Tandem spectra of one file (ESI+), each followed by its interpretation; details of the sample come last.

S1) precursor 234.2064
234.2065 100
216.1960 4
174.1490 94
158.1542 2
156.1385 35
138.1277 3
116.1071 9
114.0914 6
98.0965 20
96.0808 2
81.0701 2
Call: Composition C12H28NO3+; not identified further. Likely class: Organooxygen compounds. RT = 2.1 min.
Annotated peaks: 234.2065 = C12H28NO3+ precursor; 216.1960 = C12H26NO2+ loss of H2O; 174.1490 = C9H20NO2+ loss of C3H8O; 156.1385 = C9H18NO+ loss of C3H10O2; 116.1071 = C6H14NO+; 114.0914 = C6H12NO+; 98.0965 = C6H12N+

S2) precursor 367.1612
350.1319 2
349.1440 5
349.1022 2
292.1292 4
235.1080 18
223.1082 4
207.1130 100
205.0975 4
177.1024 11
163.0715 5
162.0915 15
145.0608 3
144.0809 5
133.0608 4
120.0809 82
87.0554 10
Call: Likely formula C16H22N4O6 ([M+H]+, ion C16H23N4O6+). Likely class: Polypeptides. RT = 2.1 min.
Annotated peaks: 235.1080 = C12H15N2O3+; 223.1082 = C11H15N2O3+; 207.1130 = C11H15N2O2+; 205.0975 = C11H13N2O2+; 177.1024 = C10H13N2O+; 163.0715 = C5H11N2O4+; 162.0915 = C10H12NO+; 144.0809 = C10H10N+; 133.0608 = C4H9N2O3+; 120.0809 = C8H10N+; 87.0554 = C3H7N2O+

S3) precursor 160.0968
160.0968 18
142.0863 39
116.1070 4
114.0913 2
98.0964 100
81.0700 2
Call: Likely formula C7H13NO3 ([M+H]+, ion C7H14NO3+). RT = 2.1 min.
Ranked candidates for C7H13NO3 [M+H]+: 7-amino-3-oxoheptanoic acid, NCCCCC(=O)CC(=O)O (0.10); something else (0.90)
Annotated peaks: 160.0968 = C7H14NO3+ precursor; 142.0863 = C7H12NO2+ loss of H2O; 98.0964 = C6H12N+ loss of CH2O3

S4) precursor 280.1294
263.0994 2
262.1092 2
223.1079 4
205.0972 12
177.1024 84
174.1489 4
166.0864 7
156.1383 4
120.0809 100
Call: Likely formula C13H17N3O4 ([M+H]+, ion C13H18N3O4+). Likely class: Carboxylic acids and derivatives. RT = 2.1 min.
Ranked candidates for C13H17N3O4 [M+H]+: Gly-Phe-Gly, NCC(=O)NC(Cc1ccccc1)C(=O)NCC(=O)O (0.16); Gly-Gly-Phe, NCC(=O)NCC(=O)NC(Cc1ccccc1)C(=O)O (0.07); Phe-Gly-Gly, NC(Cc1ccccc1)C(=O)NCC(=O)NCC(=O)O (0.06); something else (0.71)
Annotated peaks: 223.1079 = C11H15N2O3+ loss of C2H3NO; 205.0972 = C11H13N2O2+ loss of C2H5NO2; 177.1024 = C10H13N2O+; 166.0864 = C9H12NO2+; 120.0809 = C8H10N+

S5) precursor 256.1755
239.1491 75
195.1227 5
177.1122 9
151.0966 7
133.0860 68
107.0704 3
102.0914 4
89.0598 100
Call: Best structure, with high confidence: pentaethylene glycol, OCCOCCOCCOCCOCCO (C10H22O6, [M+NH4]+). Likely class: Organooxygen compounds. RT = 2.1 min.
Ranked candidates for C10H22O6 [M+NH4]+: pentaethylene glycol, OCCOCCOCCOCCOCCO (0.91); something else (0.09)
Annotated peaks: 239.1491 = C10H23O6+ loss of NH3; 195.1227 = C8H19O5+ (*OCCOCCOCCOCCO); 177.1122 = C8H17O4+ (*CCOCCOCCOCCO); 151.0966 = C6H15O4+ (*OCCOCCOCCO); 133.0860 = C6H13O3+ (*CCOCCOCCO); 89.0598 = C4H9O2+ (*CCOCCO)

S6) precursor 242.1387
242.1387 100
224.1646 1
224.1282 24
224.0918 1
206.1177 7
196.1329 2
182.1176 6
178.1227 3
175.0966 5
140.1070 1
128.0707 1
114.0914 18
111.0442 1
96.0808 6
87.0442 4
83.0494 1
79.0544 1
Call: Composition C12H20NO4+; not identified further. RT = 2.1 min.
Annotated peaks: 242.1387 = C12H20NO4+ precursor; 224.1282 = C12H18NO3+ loss of H2O; 206.1177 = C12H16NO2+ loss of 2 H2O; 196.1329 = C11H18NO2+ loss of CH2O2; 182.1176 = C10H16NO2+ loss of C2H4O2; 178.1227 = C11H16NO+ loss of CH2O2 + H2O; 175.0966 = C8H15O4+ loss of C4H5N; 114.0914 = C6H12NO+; 96.0808 = C6H10N+; 87.0442 = C4H7O2+

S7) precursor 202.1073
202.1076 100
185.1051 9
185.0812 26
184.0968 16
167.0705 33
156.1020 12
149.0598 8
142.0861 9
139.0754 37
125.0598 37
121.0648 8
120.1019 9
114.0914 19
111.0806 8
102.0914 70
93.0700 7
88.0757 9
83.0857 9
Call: Composition C9H16NO4+; not identified further. RT = 2.1 min.
Annotated peaks: 202.1076 = C9H16NO4+ precursor; 185.0812 = C9H13O4+ loss of NH3; 184.0968 = C9H14NO3+ loss of H2O; 167.0705 = C9H11O3+ loss of H2O + NH3; 156.1020 = C8H14NO2+ loss of CH2O2; 149.0598 = C9H9O2+ loss of 2 H2O + NH3; 139.0754 = C8H11O2+ loss of CH5NO2; 125.0598 = C7H9O2+ loss of C2H7NO2; 121.0648 = C8H9O+ loss of CH7NO3; 111.0806 = C7H11O+ loss of C2H5NO3; 93.0700 = C7H9+; 83.0857 = C6H11+

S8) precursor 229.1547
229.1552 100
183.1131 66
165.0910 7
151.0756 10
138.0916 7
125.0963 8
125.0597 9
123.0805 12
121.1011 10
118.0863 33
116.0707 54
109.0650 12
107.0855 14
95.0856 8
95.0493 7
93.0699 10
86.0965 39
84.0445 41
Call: Likely formula C11H20N2O3 ([M+H]+, ion C11H21N2O3+). Likely class: Carboxylic acids and derivatives. RT = 2.2 min.
Annotated peaks: 229.1552 = C11H21N2O3+ precursor; 183.1131 = C9H15N2O2+ loss of C2H6O; 165.0910 = C10H13O2+ loss of CH8N2O; 151.0756 = C9H11O2+ loss of C2H10N2O; 138.0916 = C8H12NO+ loss of C3H9NO2; 125.0963 = C8H13O+; 125.0597 = C7H9O2+; 123.0805 = C8H11O+; 121.1011 = C9H13+; 118.0863 = C5H12NO2+; 116.0707 = C5H10NO2+; 109.0650 = C7H9O+; 107.0855 = C8H11+; 95.0856 = C7H11+; 95.0493 = C6H7O+; 93.0699 = C7H9+; 86.0965 = C5H12N+; 84.0445 = C4H6NO+

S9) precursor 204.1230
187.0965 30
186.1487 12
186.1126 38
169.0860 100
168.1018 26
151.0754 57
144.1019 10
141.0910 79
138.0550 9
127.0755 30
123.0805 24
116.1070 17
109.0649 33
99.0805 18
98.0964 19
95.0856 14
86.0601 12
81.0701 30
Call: Composition C9H18NO4+; not identified further. RT = 2.3 min.
Annotated peaks: 187.0965 = C9H15O4+ loss of NH3; 186.1126 = C9H16NO3+ loss of H2O; 169.0860 = C9H13O3+ loss of H2O + NH3; 168.1018 = C9H14NO2+ loss of 2 H2O; 151.0754 = C9H11O2+ loss of 2 H2O + NH3; 144.1019 = C7H14NO2+ loss of C2H4O2; 141.0910 = C8H13O2+ loss of CH5NO2; 138.0550 = C7H8NO2+ loss of C2H10O2; 127.0755 = C7H11O2+ loss of C2H7NO2; 123.0805 = C8H11O+ loss of CH7NO3; 116.1070 = C6H14NO+ loss of C3H4O3; 109.0649 = C7H9O+ loss of C2H9NO3; 99.0805 = C6H11O+; 98.0964 = C6H12N+; 95.0856 = C7H11+; 86.0601 = C4H8NO+; 81.0701 = C6H9+

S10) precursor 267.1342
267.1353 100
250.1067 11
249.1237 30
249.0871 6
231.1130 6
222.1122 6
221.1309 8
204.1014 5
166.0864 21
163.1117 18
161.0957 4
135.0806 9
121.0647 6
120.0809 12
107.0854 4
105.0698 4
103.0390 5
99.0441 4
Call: Composition C13H19N2O4+; not identified further. RT = 2.3 min.
Annotated peaks: 267.1353 = C13H19N2O4+ precursor; 250.1067 = C13H16NO4+ loss of NH3; 249.1237 = C13H17N2O3+ loss of H2O; 231.1130 = C13H15N2O2+ loss of 2 H2O; 222.1122 = C12H16NO3+ loss of CH3NO; 204.1014 = C12H14NO2+ loss of CH5NO2; 166.0864 = C9H12NO2+; 163.1117 = C11H15O+; 161.0957 = C11H13O+; 135.0806 = C9H11O+; 121.0647 = C8H9O+; 120.0809 = C8H10N+; 107.0854 = C8H11+; 105.0698 = C8H9+; 103.0390 = C4H7O3+; 99.0441 = C5H7O2+

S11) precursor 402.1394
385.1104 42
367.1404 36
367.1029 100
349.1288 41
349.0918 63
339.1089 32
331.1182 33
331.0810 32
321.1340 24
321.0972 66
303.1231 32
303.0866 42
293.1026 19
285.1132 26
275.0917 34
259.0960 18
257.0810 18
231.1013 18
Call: Likely formula C17H20O10 ([M+NH4]+, ion C17H24NO10+). RT = 2.4 min.
Annotated peaks: 367.1029 = C17H19O9+ loss of H2O + NH3; 349.0918 = C17H17O8+ loss of 2 H2O + NH3; 331.0810 = C17H15O7+ loss of H9NO3; 321.0972 = C16H17O7+ loss of CH7NO3; 303.0866 = C16H15O6+ loss of CH9NO4; 293.1026 = C15H17O6+; 275.0917 = C15H15O5+; 259.0960 = C15H15O4+; 257.0810 = C15H13O4+; 231.1013 = C14H15O3+

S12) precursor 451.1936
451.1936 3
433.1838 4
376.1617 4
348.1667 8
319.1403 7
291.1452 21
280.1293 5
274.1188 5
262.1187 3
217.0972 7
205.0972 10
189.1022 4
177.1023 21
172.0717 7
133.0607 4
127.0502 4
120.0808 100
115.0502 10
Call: Likely formula C19H26N6O7 ([M+H]+, ion C19H27N6O7+). Likely class: Polypeptides. RT = 2.4 min.
Ranked candidates for C19H26N6O7 [M+H]+: NCC(=O)NCC(=O)NCC(=O)NC(Cc1ccccc1)C(=O)NCC(=O)NCC(=O)O (0.14); NC(Cc1ccccc1)C(=O)NCC(=O)NCC(=O)NCC(=O)NCC(=O)NCC(=O)O (0.04); something else (0.82)
Annotated peaks: 451.1936 = C19H27N6O7+ precursor; 376.1617 = C17H22N5O5+ loss of C2H5NO2; 348.1667 = C16H22N5O4+; 319.1403 = C15H19N4O4+; 291.1452 = C14H19N4O3+; 280.1293 = C13H18N3O4+; 274.1188 = C14H16N3O3+; 217.0972 = C12H13N2O2+; 205.0972 = C11H13N2O2+; 177.1023 = C10H13N2O+; 172.0717 = C6H10N3O3+; 127.0502 = C5H7N2O2+; 120.0808 = C8H10N+; 115.0502 = C4H7N2O2+

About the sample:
Source given for the study: environmental samples
Acquired on: Q Exactive
Study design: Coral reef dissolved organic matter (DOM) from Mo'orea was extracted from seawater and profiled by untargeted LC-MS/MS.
Setting: coral reef, Mo'orea
Method: Q Exactive LC-MS/MS, PPL extract
Material: seawater DOM (PPL extract)
Title: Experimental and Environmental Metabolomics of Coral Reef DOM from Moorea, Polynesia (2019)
